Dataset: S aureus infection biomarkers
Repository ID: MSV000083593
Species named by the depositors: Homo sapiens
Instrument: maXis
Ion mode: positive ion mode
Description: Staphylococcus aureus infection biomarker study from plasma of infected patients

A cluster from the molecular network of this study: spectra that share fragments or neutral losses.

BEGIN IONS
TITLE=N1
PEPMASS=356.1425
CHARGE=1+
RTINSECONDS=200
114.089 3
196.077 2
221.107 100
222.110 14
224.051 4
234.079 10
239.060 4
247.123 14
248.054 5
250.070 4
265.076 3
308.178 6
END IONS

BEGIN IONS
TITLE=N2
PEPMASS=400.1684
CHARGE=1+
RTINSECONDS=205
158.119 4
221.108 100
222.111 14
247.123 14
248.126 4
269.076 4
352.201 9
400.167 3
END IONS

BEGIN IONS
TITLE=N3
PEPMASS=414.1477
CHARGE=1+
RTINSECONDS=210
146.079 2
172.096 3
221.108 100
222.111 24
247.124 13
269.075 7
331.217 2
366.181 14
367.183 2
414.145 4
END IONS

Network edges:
N3 = N2 +O -H2 (13.979)
N2 = N1 +C2H4O (44.026)

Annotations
N2: Assigned ions: 352.201 C21H26N3O2+, 247.123 C17H15N2+, 221.108 C15H13N2+, 158.119 C8H16NO2+. Quetiapine Sulfoxide, C21H25N3O3S, [M+H]+, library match (level 2). SMILES [O-][S+]1c2ccccc2N=C(N2CCN(CCOCCO)CC2)c2ccccc21 Regioisomers cannot be ruled out by MS2. Class: Benzothiazepines.
N3: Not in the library, but it fragments like Quetiapine Sulfoxide ([O-][S+]1c2ccccc2N=C(N2CCN(CCOCCO)CC2)c2ccccc21) offset by +13.9793 = +O -H2. Ion C21H24N3O4S+, neutral C21H23N3O4S. Likely change: CH2 oxidized to a carbonyl. The link is tentative.
N1: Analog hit: Quetiapine Sulfoxide | [O-][S+]1c2ccccc2N=C(N2CCN(CCOCCO)CC2)c2ccccc21 | [M+H]+ | delta -44.0262 | -C2H4O. Formula C19H21N3O2S, [M+H]+. The scaffold is a hypothesis.
